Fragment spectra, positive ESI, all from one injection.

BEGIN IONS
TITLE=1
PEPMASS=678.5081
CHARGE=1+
81.0701 13 C6H9+
83.0858 13 C6H11+
85.1014 10 C6H13+
95.0856 19 C7H11+
97.1013 10 C7H13+
108.8555 3
109.1013 13 C8H13+
111.1169 10 C8H15+
123.1167 8 C9H15+
137.1324 5 C10H17+
381.6513 3
409.1706 3
523.4716 22 C33H63O4+
537.4880 100 C34H65O4+
END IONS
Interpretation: Fragments are those of a phosphatidylethanolamine. Mass fits PE 31:0, C36H72NO8P, as [M+H]+. tR 317 s.

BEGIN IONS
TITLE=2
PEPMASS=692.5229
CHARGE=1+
81.0701 19 C6H9+
83.0858 21 C6H11+
85.1013 7 C6H13+
91.9041 6
95.0857 29 C7H11+
97.1012 15 C7H13+
109.1014 18 C8H13+
111.1166 8 C8H15+
123.1171 11 C9H15+
189.8457 5
341.9061 6
415.2532 5
444.8465 5
477.4593 5
537.4880 77 C34H65O4+
551.5038 100 C35H67O4+
597.0144 6
END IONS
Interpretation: phosphatidylethanolamine; PE 32:0; C37H74NO8P; [M+H]+. tR 318 s.

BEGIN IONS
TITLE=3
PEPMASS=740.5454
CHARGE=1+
81.0701 11 C6H9+
83.0857 9 C6H11+
85.1014 5 C6H13+
95.0855 19 C7H11+
97.1011 7 C7H13+
109.1012 12 C8H13+
111.1169 3
123.1168 8 C9H15+
299.2585 7 C18H35O3+
551.5042 100 C35H67O4+
END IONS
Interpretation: [M+NH4]+ of PG 32:0, C38H75O10P (rule-based lipid annotation). Sum composition; the individual chains are not resolved. tR 320 s.

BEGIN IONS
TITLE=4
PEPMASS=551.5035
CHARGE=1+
81.0656 4
81.0701 31 C6H9+
83.0856 18 C6H11+
85.1014 15 C6H13+
91.9042 8
95.0856 42 C7H11+
97.1014 16 C7H13+
109.1016 20 C8H13+
111.1170 11 C8H15+
123.1168 13 C9H15+
137.1329 6 C10H17+
151.1483 4 C11H19+
201.9136 4
322.9049 3
551.5035 100 C35H67O4+ (precursor)
END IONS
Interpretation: Precursor ion composition C35H67O4+; no structure assigned. Co-elutes with scan 2, which gives this ion as a fragment: possibly formed in the source. tR 321 s.

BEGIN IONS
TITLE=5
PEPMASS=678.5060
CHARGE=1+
81.0701 14 C6H9+
83.0857 13 C6H11+
85.1014 9 C6H13+
89.0599 6
95.0856 24 C7H11+
97.1013 9 C7H13+
109.1012 11 C8H13+
111.1172 5 C8H15+
123.1170 7 C9H15+
133.0857 4
137.1326 5 C10H17+
268.2652 4
291.2352 4
299.2586 3
523.4727 26 C33H63O4+
537.4879 100 C34H65O4+
END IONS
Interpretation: phosphatidylethanolamine; PE 31:0; C36H72NO8P; [M+H]+. tR 322 s.

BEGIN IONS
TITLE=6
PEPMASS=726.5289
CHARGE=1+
81.0701 14 C6H9+
83.0860 11 C6H11+
85.1014 5 C6H13+
95.0857 18 C7H11+
97.1014 5 C7H13+
109.1014 10 C8H13+
123.1169 7 C9H15+
137.1325 4 C10H17+
313.2736 3
537.4878 100 C34H65O4+
END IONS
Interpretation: phosphatidylglycerol (or its isomer BMP); PG 31:0; C37H73O10P; [M+NH4]+. Only the total of carbons and double bonds is known. tR 323 s.

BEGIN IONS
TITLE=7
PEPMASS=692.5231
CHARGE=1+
81.0701 30 C6H9+
83.0857 17 C6H11+
85.1013 12 C6H13+
91.9034 4
95.0857 35 C7H11+
97.1014 17 C7H13+
109.1014 21 C8H13+
111.1170 7 C8H15+
112.8499 3
123.1168 7 C9H15+
125.1321 4 C9H17+
132.0368 3
137.1326 9 C10H17+
151.1487 4
156.0419 4
268.2643 6 C17H34NO+
503.8600 4
536.2985 4
537.4885 78 C34H65O4+
551.5042 100 C35H67O4+
588.0656 4
END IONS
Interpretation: [M+H]+ of PE 32:0, C37H74NO8P (rule-based lipid annotation). Only the total of carbons and double bonds is known. tR 323 s.

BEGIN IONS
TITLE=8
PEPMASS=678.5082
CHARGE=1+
81.0701 18 C6H9+
83.0858 11 C6H11+
85.1014 10 C6H13+
95.0857 19 C7H11+
97.1011 10 C7H13+
109.1015 15 C8H13+
111.1170 6 C8H15+
123.1168 7 C9H15+
137.1325 6 C10H17+
239.2367 3
268.2638 6 C17H34NO+
313.2747 4 C19H37O3+
523.4719 24 C33H63O4+
537.4880 100 C34H65O4+
END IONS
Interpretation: Level 3: PE 31:0 | C36H72NO8P | [M+H]+. Sum composition; the individual chains are not resolved. tR 325 s.

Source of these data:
Organism or sample type: Bacillus subtilis
MS platform: Q Exactive
Preparation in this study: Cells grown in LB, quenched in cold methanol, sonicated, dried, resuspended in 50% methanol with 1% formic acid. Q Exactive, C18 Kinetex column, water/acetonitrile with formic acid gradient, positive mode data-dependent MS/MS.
Dataset: Bacillus-Fungus interaction IV
Tags: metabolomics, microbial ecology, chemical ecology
